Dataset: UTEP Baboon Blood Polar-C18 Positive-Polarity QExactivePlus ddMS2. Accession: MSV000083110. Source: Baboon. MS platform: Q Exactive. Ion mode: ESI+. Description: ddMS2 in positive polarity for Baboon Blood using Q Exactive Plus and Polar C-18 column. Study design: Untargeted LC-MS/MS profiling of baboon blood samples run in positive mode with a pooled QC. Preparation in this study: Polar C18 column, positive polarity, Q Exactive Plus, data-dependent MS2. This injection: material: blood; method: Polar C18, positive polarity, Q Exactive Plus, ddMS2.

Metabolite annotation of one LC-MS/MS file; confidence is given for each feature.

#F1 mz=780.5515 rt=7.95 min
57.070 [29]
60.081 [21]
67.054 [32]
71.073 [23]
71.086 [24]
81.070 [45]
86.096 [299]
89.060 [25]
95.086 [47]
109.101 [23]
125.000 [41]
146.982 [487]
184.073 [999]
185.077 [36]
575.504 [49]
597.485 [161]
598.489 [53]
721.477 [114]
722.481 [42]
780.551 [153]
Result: Composition C42H80NNaO8P+; not identified further. Class: Glycerophospholipids. (p = 0.99).
Assigned peaks: 780.551: C42H80NNaO8P+ precursor; 721.477: C39H71NaO8P+ (C3H9N lost); 575.504: C37H67O4+; 146.982: C2H5NaO4P+; 95.086: C7H11+; 86.096: C5H12N+; 81.070: C6H9+

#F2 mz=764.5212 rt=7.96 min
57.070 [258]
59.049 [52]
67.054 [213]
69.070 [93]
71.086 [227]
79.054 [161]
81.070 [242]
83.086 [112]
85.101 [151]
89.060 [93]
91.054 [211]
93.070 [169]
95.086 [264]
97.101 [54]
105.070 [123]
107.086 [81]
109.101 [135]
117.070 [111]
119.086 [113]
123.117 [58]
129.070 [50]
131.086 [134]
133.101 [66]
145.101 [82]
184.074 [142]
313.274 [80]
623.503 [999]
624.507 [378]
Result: Composition C43H75NO8P+; not identified further. Class: Glycerophospholipids. (p = 1.00).
Assigned peaks: 623.503: C41H67O4+; 313.274: C19H37O3+; 184.074: C5H15NO4P+; 145.101: C11H13+; 133.101: C10H13+; 131.086: C10H11+; 129.070: C10H9+; 123.117: C9H15+; 119.086: C9H11+; 117.070: C9H9+; 109.101: C8H13+; 107.086: C8H11+; 105.070: C8H9+; 97.101: C7H13+; 95.086: C7H11+; 93.070: C7H9+; 91.054: C7H7+; 85.101: C6H13+; 83.086: C6H11+; 81.070: C6H9+; 79.054: C6H7+; 71.086: C5H11+; 69.070: C5H9+; 67.054: C5H7+; 59.049: C3H7O+; 57.070: C4H9+

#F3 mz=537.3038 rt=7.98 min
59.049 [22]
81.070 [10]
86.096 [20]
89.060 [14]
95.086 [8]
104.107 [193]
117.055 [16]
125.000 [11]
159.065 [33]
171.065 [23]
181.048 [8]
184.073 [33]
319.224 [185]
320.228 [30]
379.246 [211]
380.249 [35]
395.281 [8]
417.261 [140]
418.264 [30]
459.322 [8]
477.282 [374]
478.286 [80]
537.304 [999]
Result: C27H46NaO9+; most likely C27H46O9 as [M+Na]+. No structure assigned. (p = 0.99).
Assigned peaks: 537.304: C27H46NaO9+ precursor; 477.282: C25H42NaO7+ (C2H4O2 lost); 417.261: C23H38NaO5+; 379.246: C20H36NaO5+; 319.224: C18H32NaO3+; 171.065: C8H11O4+; 159.065: C7H11O4+; 117.055: C5H9O3+; 59.049: C3H7O+

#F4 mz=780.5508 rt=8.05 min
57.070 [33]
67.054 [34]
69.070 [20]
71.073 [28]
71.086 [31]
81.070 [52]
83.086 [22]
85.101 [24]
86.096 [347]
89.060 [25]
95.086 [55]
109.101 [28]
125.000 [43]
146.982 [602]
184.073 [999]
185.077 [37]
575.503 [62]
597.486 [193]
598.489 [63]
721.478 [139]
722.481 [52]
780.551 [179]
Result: Composition C42H80NNaO8P+; not identified further. Class: Glycerophospholipids. (p = 0.99).
Assigned peaks: 780.551: C42H80NNaO8P+ precursor; 721.478: C39H71NaO8P+ (C3H9N lost); 146.982: C2H5NaO4P+; 95.086: C7H11+; 86.096: C5H12N+; 81.070: C6H9+

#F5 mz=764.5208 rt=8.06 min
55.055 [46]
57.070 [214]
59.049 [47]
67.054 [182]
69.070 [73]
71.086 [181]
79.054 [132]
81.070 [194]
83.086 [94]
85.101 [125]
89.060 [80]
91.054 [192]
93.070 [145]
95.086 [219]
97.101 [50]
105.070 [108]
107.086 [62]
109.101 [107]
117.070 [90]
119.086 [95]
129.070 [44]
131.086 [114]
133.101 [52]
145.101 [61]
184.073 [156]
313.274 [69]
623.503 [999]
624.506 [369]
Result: Composition C43H75NO8P+; not identified further. (p = 1.00).
Assigned peaks: 623.503: C41H67O4+; 313.274: C19H37O3+; 184.073: C5H15NO4P+; 145.101: C11H13+; 133.101: C10H13+; 131.086: C10H11+; 129.070: C10H9+; 119.086: C9H11+; 117.070: C9H9+; 109.101: C8H13+; 107.086: C8H11+; 105.070: C8H9+; 97.101: C7H13+; 95.086: C7H11+; 93.070: C7H9+; 91.054: C7H7+; 85.101: C6H13+; 83.086: C6H11+; 81.070: C6H9+; 79.054: C6H7+; 71.086: C5H11+; 69.070: C5H9+; 67.054: C5H7+; 59.049: C3H7O+; 57.070: C4H9+; 55.055: C4H7+

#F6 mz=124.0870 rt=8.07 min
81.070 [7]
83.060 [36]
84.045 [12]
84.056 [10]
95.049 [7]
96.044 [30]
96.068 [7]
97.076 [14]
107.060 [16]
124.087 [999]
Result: Composition C6H10N3+; not identified further. Class: Diazines. (p = 1.00).
Assigned peaks: 124.087: C6H10N3+ precursor; 107.060: C6H7N2+ (NH3 lost); 97.076: C5H9N2+ (HCN lost); 84.056: C3H6N3+ (C3H4 lost); 83.060: C4H7N2+ (C2H3N lost)

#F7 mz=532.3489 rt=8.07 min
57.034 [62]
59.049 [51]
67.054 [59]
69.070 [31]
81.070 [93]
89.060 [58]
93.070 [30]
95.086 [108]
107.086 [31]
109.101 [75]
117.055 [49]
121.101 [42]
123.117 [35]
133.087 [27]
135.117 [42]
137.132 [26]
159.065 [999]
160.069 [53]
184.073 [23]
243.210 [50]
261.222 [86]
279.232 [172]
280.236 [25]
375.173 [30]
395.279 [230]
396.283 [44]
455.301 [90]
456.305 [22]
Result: C27H50NO9+; most likely C27H46O9 as [M+NH4]+. No structure assigned. (p = 0.98).
Assigned peaks: 455.301: C25H43O7+ (C2H7NO2 lost); 395.279: C23H39O5+; 279.232: C18H31O2+; 261.222: C18H29O+; 243.210: C18H27+; 159.065: C7H11O4+; 135.117: C10H15+; 121.101: C9H13+; 117.055: C5H9O3+; 109.101: C8H13+; 95.086: C7H11+; 89.060: C4H9O2+; 81.070: C6H9+; 67.054: C5H7+; 59.049: C3H7O+; 57.034: C3H5O+

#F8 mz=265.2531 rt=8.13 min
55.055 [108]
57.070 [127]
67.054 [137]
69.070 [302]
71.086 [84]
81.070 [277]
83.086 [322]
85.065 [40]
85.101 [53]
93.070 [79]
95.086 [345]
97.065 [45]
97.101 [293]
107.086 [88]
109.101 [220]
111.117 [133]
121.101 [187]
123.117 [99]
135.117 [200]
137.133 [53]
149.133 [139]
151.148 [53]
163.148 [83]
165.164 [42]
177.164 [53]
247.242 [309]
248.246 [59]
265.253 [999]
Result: Composition C18H33O+; not identified further. Class: Fatty Acyls. (p = 1.00).
Assigned peaks: 265.253: C18H33O+ precursor; 247.242: C18H31+ (H2O lost); 177.164: C13H21+ (C5H12O lost); 165.164: C12H21+; 163.148: C12H19+; 151.148: C11H19+; 149.133: C11H17+; 137.133: C10H17+; 135.117: C10H15+; 123.117: C9H15+; 121.101: C9H13+; 111.117: C8H15+; 109.101: C8H13+; 107.086: C8H11+; 97.101: C7H13+; 97.065: C6H9O+; 95.086: C7H11+; 93.070: C7H9+; 85.101: C6H13+; 85.065: C5H9O+; 83.086: C6H11+; 81.070: C6H9+; 71.086: C5H11+; 69.070: C5H9+; 67.054: C5H7+; 57.070: C4H9+; 55.055: C4H7+

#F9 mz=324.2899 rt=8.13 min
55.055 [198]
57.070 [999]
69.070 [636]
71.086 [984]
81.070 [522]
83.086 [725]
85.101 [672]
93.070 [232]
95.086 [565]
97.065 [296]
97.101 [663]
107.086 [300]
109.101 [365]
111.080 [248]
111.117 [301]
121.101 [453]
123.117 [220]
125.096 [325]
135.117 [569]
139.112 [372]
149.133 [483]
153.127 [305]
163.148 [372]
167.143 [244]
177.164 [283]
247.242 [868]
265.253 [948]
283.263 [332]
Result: Composition C20H38NO2+; not identified further. (p = 0.98).
Assigned peaks: 283.263: C18H35O2+ (C2H3N lost); 265.253: C18H33O+ (C2H5NO lost); 247.242: C18H31+ (C2H7NO2 lost); 177.164: C13H21+; 167.143: C11H19O+; 163.148: C12H19+; 153.127: C10H17O+; 149.133: C11H17+; 139.112: C9H15O+; 135.117: C10H15+; 125.096: C8H13O+; 123.117: C9H15+; 121.101: C9H13+; 111.117: C8H15+; 111.080: C7H11O+; 109.101: C8H13+; 107.086: C8H11+; 97.101: C7H13+; 97.065: C6H9O+; 95.086: C7H11+; 93.070: C7H9+; 85.101: C6H13+; 83.086: C6H11+; 81.070: C6H9+; 71.086: C5H11+; 69.070: C5H9+; 57.070: C4H9+; 55.055: C4H7+

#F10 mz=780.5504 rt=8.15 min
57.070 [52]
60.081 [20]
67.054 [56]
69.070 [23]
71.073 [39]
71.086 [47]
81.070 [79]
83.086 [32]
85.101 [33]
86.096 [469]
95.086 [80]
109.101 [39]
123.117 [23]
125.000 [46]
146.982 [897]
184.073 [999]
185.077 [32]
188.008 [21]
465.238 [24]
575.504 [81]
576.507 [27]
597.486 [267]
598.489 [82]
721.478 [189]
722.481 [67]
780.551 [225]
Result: Composition C42H80NNaO8P+; not identified further. Class: Glycerophospholipids. (p = 0.99).
Assigned peaks: 780.551: C42H80NNaO8P+ precursor; 721.478: C39H71NaO8P+ (C3H9N lost); 575.504: C37H67O4+; 146.982: C2H5NaO4P+; 95.086: C7H11+; 86.096: C5H12N+; 81.070: C6H9+; 71.086: C5H11+; 67.054: C5H7+; 57.070: C4H9+

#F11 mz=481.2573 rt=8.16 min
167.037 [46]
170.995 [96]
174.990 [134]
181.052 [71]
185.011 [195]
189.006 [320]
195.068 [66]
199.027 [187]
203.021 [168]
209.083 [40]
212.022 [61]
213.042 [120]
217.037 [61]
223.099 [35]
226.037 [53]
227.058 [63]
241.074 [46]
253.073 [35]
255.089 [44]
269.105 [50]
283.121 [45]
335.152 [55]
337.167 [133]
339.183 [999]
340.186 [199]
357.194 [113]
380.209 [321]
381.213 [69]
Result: Unassigned.

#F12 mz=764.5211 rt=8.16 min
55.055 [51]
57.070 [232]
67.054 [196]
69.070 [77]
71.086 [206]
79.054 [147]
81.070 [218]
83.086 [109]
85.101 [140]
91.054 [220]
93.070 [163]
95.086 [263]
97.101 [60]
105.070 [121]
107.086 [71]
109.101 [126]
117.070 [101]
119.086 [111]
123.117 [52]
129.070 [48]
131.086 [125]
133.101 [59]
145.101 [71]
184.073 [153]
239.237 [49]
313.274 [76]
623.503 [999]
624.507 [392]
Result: Composition C43H75NO8P+; not identified further. (p = 1.00).
Assigned peaks: 623.503: C41H67O4+; 313.274: C19H37O3+; 239.237: C16H31O+; 184.073: C5H15NO4P+; 145.101: C11H13+; 133.101: C10H13+; 131.086: C10H11+; 129.070: C10H9+; 123.117: C9H15+; 119.086: C9H11+; 117.070: C9H9+; 109.101: C8H13+; 107.086: C8H11+; 105.070: C8H9+; 97.101: C7H13+; 95.086: C7H11+; 93.070: C7H9+; 91.054: C7H7+; 85.101: C6H13+; 83.086: C6H11+; 81.070: C6H9+; 79.054: C6H7+; 71.086: C5H11+; 69.070: C5H9+; 67.054: C5H7+; 57.070: C4H9+; 55.055: C4H7+
